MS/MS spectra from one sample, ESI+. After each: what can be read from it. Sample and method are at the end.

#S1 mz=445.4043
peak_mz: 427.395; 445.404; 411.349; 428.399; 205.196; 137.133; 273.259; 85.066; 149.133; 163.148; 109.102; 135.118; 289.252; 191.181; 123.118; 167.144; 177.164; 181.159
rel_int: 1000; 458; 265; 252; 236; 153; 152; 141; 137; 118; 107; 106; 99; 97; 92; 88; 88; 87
ann: C30H51O+ loss of H2O; precursor; -; -; C15H25+; C10H17+; -; C5H9O+; -; -; C8H13+; -; C20H33O+; -; -; C11H19O+; C13H21+; C12H21O+
ID: C30H53O2+; most likely C30H52O2 as [M+H]+. No structure assigned. RT 15.4 min.

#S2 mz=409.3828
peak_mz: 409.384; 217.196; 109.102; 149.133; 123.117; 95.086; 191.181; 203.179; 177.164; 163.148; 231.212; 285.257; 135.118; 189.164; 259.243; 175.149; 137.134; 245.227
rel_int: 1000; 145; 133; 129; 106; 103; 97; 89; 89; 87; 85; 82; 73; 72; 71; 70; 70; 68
ann: precursor; C16H25+; C8H13+; -; -; C7H11+; -; -; C13H21+; -; -; C21H33+; -; C14H21+; -; -; -; C18H29+
ID: The ion is C30H49+. RT 15.5 min.

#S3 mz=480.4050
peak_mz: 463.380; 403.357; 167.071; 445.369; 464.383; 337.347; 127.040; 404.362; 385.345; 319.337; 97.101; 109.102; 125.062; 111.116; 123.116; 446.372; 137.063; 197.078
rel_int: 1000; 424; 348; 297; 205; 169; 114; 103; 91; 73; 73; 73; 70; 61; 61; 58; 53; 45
ann: C29H51O4+ loss of NH3; C27H47O2+ loss of C2H7NO2; -; C29H49O3+ loss of H2O + NH3; -; C23H45O+; C6H7O3+; -; C27H45O+ loss of C2H9NO3; C23H43+; C7H13+; C8H13+; -; C8H15+; -; -; -; -
ID: C29H54NO4+; most likely C29H50O4 as [M+NH4]+. No structure assigned. RT 15.8 min.
Ranked candidates for C29H50O4 [M+NH4]+: Alpha-Tocospiro A, CC(=O)C1(O)C(C)=C(C)C(=O)C12CCC(C)(CCCC(C)CCCC(C)CCCC(C)C)O2: 0.37; CC(=O)C12OC(C)(CCCC(C)CCCC(C)CCCC(C)C)CCC1(O)C(=O)C(C)=C2C: 0.15; something else: 0.48

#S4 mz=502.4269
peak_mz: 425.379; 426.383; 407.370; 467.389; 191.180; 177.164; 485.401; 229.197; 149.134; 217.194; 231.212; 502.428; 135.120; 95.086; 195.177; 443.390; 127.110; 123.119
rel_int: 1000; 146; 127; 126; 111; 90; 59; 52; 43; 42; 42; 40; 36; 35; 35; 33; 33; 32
ann: C30H49O+ loss of C2H7NO2; -; -; C32H51O2+ loss of H2O + NH3; C14H23+; C13H21+; -; -; -; C16H25+; -; precursor; -; -; -; -; -; -
ID: C32H56NO3+; most likely C32H52O3 as [M+NH4]+. No structure assigned. RT 15.9 min.

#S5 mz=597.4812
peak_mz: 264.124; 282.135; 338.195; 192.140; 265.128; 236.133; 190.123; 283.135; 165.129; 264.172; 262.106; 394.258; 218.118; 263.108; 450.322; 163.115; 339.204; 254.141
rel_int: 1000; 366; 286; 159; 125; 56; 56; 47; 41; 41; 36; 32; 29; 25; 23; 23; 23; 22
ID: Not annotated. RT 15.9 min.

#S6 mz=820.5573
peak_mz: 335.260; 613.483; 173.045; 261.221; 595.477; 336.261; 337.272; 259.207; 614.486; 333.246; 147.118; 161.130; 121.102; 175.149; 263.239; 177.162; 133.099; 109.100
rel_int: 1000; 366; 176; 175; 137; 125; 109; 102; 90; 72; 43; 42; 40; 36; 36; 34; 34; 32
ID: No confident match or formula. RT 16.0 min.

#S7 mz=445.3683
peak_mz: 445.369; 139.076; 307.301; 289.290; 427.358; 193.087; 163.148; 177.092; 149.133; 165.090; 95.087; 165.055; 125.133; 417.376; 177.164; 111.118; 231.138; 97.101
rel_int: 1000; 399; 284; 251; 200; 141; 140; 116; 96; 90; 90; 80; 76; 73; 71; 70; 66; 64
ann: precursor; C8H11O2+; C21H39O+; C21H37+; C29H47O2+ loss of H2O; C11H13O3+; -; -; -; C10H13O2+; -; C9H9O3+; C9H17+; -; C13H21+; C8H15+; C15H19O2+; C7H13+
ID: The ion is C29H49O3+. RT 16.2 min.

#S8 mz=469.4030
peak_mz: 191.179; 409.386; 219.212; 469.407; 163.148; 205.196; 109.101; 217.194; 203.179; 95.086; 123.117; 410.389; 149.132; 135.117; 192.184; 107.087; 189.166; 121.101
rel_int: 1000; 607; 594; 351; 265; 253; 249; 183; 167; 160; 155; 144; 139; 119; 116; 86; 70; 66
ann: C14H23+; -; -; precursor; -; C15H25+; C8H13+; C16H25+; -; C7H11+; -; -; -; -; -; -; -; -
ID: The ion is C32H53O2+. Class: Prenol lipids. RT 16.2 min.

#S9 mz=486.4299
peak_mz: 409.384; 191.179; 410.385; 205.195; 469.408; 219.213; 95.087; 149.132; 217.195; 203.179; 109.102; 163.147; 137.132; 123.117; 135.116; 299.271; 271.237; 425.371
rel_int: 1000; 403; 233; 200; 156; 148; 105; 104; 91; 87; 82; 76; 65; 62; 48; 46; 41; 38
ann: C30H49+ loss of C2H7NO2; C14H23+; -; C15H25+; -; -; -; -; C16H25+; -; C8H13+; -; C10H17+; -; -; -; -; -
ID: C32H56NO2+; most likely C32H52O2 as [M+NH4]+. No structure assigned. Class: Prenol lipids. RT 16.2 min.
Ranked candidates for C32H52O2 [M+NH4]+: lupeol acetate, C=C(C)C1CCC2(C)CCC3(C)C(CCC4C5(C)CCC(OC(C)=O)C(C)(C)C5CCC43C)C12: 0.19; taraxasterol acetate, C=C1CCC2(C)CCC3(C)C(CCC4C5(C)CCC(OC(C)=O)C(C)(C)C5CCC43C)C2C1C: 0.12; Germanicol acetate, CC(=O)OC1CCC2(C)C(CCC3(C)C2CCC2C4=CC(C)(C)CCC4(C)CCC23C)C1(C)C: 0.09; something else: 0.60

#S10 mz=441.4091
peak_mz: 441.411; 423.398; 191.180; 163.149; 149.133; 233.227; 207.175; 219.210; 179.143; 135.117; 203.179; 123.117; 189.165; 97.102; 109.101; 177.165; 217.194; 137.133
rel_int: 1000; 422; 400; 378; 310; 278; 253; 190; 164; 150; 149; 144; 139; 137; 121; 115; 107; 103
ann: precursor; C31H51+ loss of H2O; C14H23+; -; -; C17H29+; C14H23O+; C16H27+; C12H19O+; -; -; -; -; C7H13+; C8H13+; -; C16H25+; C10H17+
ID: The ion is C31H53O+. Class: Prenol lipids. RT 16.3 min.

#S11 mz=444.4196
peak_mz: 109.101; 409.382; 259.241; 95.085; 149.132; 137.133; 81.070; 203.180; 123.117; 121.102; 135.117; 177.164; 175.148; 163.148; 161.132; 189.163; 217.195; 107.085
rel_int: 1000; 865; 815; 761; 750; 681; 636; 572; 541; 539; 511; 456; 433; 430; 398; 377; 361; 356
ann: C8H13+; C30H49+ loss of H2O + NH3; C19H31+; C7H11+; -; C10H17+; C6H9+; -; -; -; -; C13H21+; -; -; -; -; C16H25+; C8H11+
ID: C30H54NO+; most likely C30H50O as [M+NH4]+. No structure assigned. RT 16.4 min.
Ranked candidates: 2,3-Oxidosqualene, CC(C)=CCCC(C)=CCCC(C)=CCCC=C(C)CCC=C(C)CCC1OC1(C)C as [M+NH4]+: 0.18; C=CC(C)(O)CCC=C(C)CCC=C(C)CCC=C(C)CCC=C(C)CCC=C(C)C as [M+NH4]+: 0.04; 12-hydroxysqualene, CC(C)=CCCC(C)=CCCC(C)=CCC(O)C=C(C)CCC=C(C)CCC=C(C)C as [M+NH4]+: 0.03; CC(C)=CCCC(C)(O)C1CCC2(C)C1CCC1C3(C)CCC(N)C(C)(C)C3CCC12C as [M+H]+: 0.03; something else: 0.72

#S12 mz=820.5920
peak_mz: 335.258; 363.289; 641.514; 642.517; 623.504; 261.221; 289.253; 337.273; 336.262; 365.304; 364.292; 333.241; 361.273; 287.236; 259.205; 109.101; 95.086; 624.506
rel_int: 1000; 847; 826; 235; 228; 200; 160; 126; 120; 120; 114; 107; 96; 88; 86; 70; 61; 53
ann: C21H35O3+; C23H39O3+; C41H69O5+; -; C41H67O4+; C18H29O+; C20H33O+; C21H37O3+; -; C23H41O3+; -; C21H33O3+; C23H37O3+; C20H31O+; C18H27O+; C8H13+; C7H11+; -
ID: Fragments are those of a monogalactosyldiacylglycerol. Mass fits MGDG 18:3_20:3, C47H78O10, as [M+NH4]+. Chain lengths come from the fragments; sn-positions and double-bond positions are open. RT 16.6 min.

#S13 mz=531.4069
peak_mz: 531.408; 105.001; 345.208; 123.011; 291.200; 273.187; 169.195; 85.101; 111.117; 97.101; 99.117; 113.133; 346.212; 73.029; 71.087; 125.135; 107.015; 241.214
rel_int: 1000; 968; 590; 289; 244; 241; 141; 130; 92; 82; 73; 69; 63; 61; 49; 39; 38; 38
ann: precursor; C3H5O2S+; C18H33O4S+; C3H7O3S+; C15H31O3S+; C15H29O2S+; C12H25+; C6H13+; C8H15+; C7H13+; C7H15+; -; -; C3H5O2+; -; -; -; -
ID: C30H58O5S, [M+H]+, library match (level 2). SMILES CCCCCCCCCCCCOC(=O)CCSCCC(=O)OCCCCCCC(O)CCCCC Branching and double-bond position are not determined by this spectrum. Class: Organic acids and derivatives > Carboxylic acids and derivatives. RT 16.7 min.

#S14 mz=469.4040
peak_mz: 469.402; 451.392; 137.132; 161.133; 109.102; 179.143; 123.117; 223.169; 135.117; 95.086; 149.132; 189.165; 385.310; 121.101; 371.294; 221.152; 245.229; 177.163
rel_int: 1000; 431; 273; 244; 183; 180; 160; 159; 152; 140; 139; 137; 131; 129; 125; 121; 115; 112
ann: precursor; C32H51O+ loss of H2O; C10H17+; -; C8H13+; C12H19O+; -; C14H23O2+; -; C7H11+; -; C14H21+; C26H41O2+ loss of C6H12; -; C25H39O2+ loss of C7H14; -; -; -
ID: The ion is C32H53O2+. RT 16.9 min.
Ranked candidates for C32H52O2 [M+H]+: lupeol acetate, C=C(C)C1CCC2(C)CCC3(C)C(CCC4C5(C)CCC(OC(C)=O)C(C)(C)C5CCC43C)C12: 0.12; something else: 0.88

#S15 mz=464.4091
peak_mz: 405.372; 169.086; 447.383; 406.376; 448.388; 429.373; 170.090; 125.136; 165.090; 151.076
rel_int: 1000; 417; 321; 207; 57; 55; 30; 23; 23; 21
ann: C27H49O2+ loss of C2H5NO; C9H13O3+; C29H51O3+ loss of NH3; -; -; C29H49O2+ loss of H2O + NH3; -; -; -; -
ID: C29H54NO3+; most likely C29H50O3 as [M+NH4]+. No structure assigned. RT 16.9 min.

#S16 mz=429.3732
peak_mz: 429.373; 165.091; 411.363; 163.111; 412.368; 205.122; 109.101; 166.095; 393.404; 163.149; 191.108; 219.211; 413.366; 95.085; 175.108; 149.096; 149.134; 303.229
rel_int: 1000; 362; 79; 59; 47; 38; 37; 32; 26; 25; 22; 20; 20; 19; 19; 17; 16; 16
ann: precursor; C10H13O2+; C29H47O+ loss of H2O; -; C29H48O+•; C13H17O2+; C8H13+; -; -; -; C12H15O2+; C16H27+; -; C7H11+; -; C10H13O+; -; -
ID: The ion is C29H49O2+. RT 17.0 min.

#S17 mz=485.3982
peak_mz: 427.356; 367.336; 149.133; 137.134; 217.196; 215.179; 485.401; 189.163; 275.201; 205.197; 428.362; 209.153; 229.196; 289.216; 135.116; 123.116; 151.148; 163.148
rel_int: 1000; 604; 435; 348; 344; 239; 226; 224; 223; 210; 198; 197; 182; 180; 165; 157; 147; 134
ann: C29H47O2+ loss of C3H6O; C27H43+; -; -; C16H25+; C16H23+; precursor; -; C18H27O2+; -; -; C13H21O2+; -; C19H29O2+; -; -; C11H19+; -
ID: The ion is C32H53O3+. RT 17.0 min.
Ranked candidates for C32H52O3 [M+H]+: C=C(C)C1CCC2(CO)CCC3(C)C(CCC4C5(C)CCC(OC(C)=O)C(C)(C)C5CCC43C)C12: 0.07; CC(=O)OC1CCC2(C)C(CCC3(C)C2CCC2C4C5OCC4(CCC5(C)C)CCC23C)C1(C)C: 0.05; CC(=O)OC1CCC(C)(C)C2CCC3(C)C(CCC4C5C6OCC5(CCC6(C)C)CCC43C)C12C: 0.03; something else: 0.85

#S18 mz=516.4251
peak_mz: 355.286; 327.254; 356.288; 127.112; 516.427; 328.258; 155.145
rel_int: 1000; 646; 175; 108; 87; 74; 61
ann: C21H39O4+; C19H35O4+; -; C8H15O+; precursor; -; -
ID: C29H58NO6+; most likely C29H54O6 as [M+NH4]+. No structure assigned. Class: Glycerolipids. RT 17.2 min.

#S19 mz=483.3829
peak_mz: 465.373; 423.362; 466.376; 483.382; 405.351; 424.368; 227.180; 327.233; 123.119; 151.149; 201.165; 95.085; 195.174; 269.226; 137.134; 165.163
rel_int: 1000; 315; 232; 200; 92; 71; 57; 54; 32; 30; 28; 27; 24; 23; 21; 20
ann: C32H49O2+ loss of H2O; C30H47O+ loss of C2H4O2; -; precursor; C30H45+ loss of C2H6O3; -; C17H23+; C22H31O2+; -; -; -; -; -; -; -; -
ID: C32H51O3+; most likely C32H50O3 as [M+H]+. No structure assigned. Class: Prenol lipids. RT 17.3 min.

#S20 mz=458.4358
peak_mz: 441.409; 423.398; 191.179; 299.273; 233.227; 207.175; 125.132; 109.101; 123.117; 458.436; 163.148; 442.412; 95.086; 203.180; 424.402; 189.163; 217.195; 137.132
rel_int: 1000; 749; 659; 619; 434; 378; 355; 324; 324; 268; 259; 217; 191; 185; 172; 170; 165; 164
ann: C31H53O+ loss of NH3; C31H51+ loss of H2O + NH3; C14H23+; C22H35+; C17H29+; C14H23O+; C9H17+; C8H13+; -; precursor; -; -; C7H11+; -; -; C14H21+; C16H25+; C10H17+
ID: The ion is C31H56NO+. RT 17.3 min.

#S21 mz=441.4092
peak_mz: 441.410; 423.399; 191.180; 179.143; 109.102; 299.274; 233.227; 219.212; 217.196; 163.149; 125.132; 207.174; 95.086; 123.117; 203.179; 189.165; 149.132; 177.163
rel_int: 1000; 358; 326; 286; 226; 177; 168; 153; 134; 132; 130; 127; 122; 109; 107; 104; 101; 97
ann: precursor; C31H51+ loss of H2O; C14H23+; C12H19O+; C8H13+; C22H35+; C17H29+; -; -; -; C9H17+; C14H23O+; C7H11+; -; -; -; -; C13H21+
ID: The ion is C31H53O+. Class: Prenol lipids. Possibly an in-source product of S20. RT 17.3 min.

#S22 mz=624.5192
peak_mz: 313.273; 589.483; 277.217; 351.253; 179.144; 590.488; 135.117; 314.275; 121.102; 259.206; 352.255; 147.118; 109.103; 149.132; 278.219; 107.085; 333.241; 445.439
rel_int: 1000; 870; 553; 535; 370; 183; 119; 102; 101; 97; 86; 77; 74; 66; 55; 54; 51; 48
ann: C19H37O3+; C37H65O5+ loss of H2O + NH3; C18H29O2+; C21H35O4+; C12H19O+; -; -; -; -; C18H27O+; -; -; -; -; -; C8H11+; C21H33O3+; C31H57O+
ID: C37H70NO6+; most likely C37H66O6 as [M+NH4]+. No structure assigned. Class: Glycerolipids. RT 17.4 min.

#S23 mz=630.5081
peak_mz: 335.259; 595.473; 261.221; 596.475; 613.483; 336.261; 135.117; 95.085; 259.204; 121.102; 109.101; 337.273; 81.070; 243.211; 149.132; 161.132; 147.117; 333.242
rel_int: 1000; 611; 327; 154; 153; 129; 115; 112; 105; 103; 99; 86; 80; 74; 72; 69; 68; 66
ann: C21H35O3+; C39H63O4+ loss of H2O + NH3; C18H29O+; -; C39H65O5+ loss of NH3; -; -; C7H11+; -; -; C8H13+; C21H37O3+; C6H9+; C18H27+; -; -; -; C21H33O3+
ID: diacylglycerol; DG 18:3_18:3; C39H64O5; [M+NH4]+. Double-bond positions are not determined. RT 17.5 min.

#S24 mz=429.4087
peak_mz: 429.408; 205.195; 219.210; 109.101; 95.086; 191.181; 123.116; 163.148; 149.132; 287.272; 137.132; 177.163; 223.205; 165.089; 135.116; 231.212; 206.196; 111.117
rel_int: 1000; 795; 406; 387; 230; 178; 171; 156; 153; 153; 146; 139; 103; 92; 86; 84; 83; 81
ann: precursor; C15H25+; C16H27+; C8H13+; C7H11+; -; -; -; -; C21H35+; C10H17+; C13H21+; C15H27O+; -; -; C17H27+; -; C8H15+
ID: C30H53O+; most likely C30H52O as [M+H]+. No structure assigned. RT 17.6 min.
Ranked candidates for C30H52O [M+H]+: Diplopterol, CC(C)(O)C1CCC2(C)C1CCC1(C)C2CCC2C3(C)CCCC(C)(C)C3CCC21C: 0.05; Epifriedelanol, CC1C(O)CCC2C1(C)CCC1C2(C)CCC2(C)C3CC(C)(C)CCC3(C)CCC12C: 0.05; CC1CCC2(C)CCC3(C)C(CCC4C5(C)C(O)CCC(C)(C)C5CCC43C)C2C1C: 0.04; moretan-29-ol, CC(CO)C1CCC2(C)C1CCC1(C)C2CCC2C3(C)CCCC(C)(C)C3CCC21C: 0.04; Tetrahymanol, CC1(C)CCCC2(C)C1CCC1(C)C2CCC2C3(C)CCC(O)C(C)(C)C3CCC21C: 0.03; something else: 0.79

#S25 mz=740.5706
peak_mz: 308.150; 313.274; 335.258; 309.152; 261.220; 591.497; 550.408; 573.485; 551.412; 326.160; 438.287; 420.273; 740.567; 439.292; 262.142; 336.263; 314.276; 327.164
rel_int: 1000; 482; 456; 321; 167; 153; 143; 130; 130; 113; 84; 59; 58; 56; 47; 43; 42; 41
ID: No confident match or formula. RT 17.7 min.

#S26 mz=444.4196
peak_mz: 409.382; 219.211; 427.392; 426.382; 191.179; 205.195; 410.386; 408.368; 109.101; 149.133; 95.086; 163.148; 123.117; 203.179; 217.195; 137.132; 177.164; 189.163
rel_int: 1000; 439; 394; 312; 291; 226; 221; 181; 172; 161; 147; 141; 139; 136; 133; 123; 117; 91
ann: C30H49+ loss of H2O + NH3; C16H27+; C30H51O+ loss of NH3; -; C14H23+; C15H25+; -; -; C8H13+; -; C7H11+; -; -; -; C16H25+; C10H17+; C13H21+; C14H21+
ID: C30H54NO+; most likely C30H50O as [M+NH4]+. No structure assigned. RT 17.8 min.
Ranked candidates for C30H50O [M+NH4]+: beta-amyrin, CC1(C)CCC2(C)CCC3(C)C(=CCC4C5(C)CCC(O)C(C)(C)C5CCC43C)C2C1: 0.22; CC(C)C1=C2CCC3(C)C(CCC4C5(C)CCC(O)C(C)(C)C5CCC43C)C2(C)CC1: 0.04; something else: 0.74

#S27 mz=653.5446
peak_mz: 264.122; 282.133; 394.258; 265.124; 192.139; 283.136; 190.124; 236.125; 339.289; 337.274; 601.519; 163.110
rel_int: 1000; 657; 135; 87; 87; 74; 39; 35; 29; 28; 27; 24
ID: No confident match or formula. RT 17.8 min.

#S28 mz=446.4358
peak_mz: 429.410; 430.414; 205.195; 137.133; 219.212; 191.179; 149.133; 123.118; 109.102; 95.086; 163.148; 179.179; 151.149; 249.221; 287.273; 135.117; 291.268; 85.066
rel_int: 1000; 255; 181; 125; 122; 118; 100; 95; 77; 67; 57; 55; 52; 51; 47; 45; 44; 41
ann: C30H53O+ loss of NH3; -; C15H25+; C10H17+; C16H27+; C14H23+; -; -; C8H13+; C7H11+; -; C13H23+; C11H19+; C17H29O+; C21H35+; -; C20H35O+; C5H9O+
ID: C30H56NO+; most likely C30H52O as [M+NH4]+. No structure assigned. RT 18.0 min.

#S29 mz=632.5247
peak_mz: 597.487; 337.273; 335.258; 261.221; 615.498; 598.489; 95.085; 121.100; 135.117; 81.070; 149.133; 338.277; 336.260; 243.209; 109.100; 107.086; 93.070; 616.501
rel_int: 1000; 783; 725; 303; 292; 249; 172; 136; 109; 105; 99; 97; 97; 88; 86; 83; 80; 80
ann: C39H65O4+ loss of H2O + NH3; C21H37O3+; C21H35O3+; C18H29O+; C39H67O5+ loss of NH3; -; C7H11+; -; -; C6H9+; -; -; -; -; C8H13+; C8H11+; C7H9+; -
ID: [M+NH4]+ of DG 18:2_18:3, C39H66O5 (rule-based lipid annotation). RT 18.1 min.

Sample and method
Source given for the study: eudicotyledons
Instrument: Maxis II q-TOF
Preparation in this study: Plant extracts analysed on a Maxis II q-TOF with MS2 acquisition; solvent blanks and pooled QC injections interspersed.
Study: Various plant parts
Keywords: Euphorbia, LC-MS
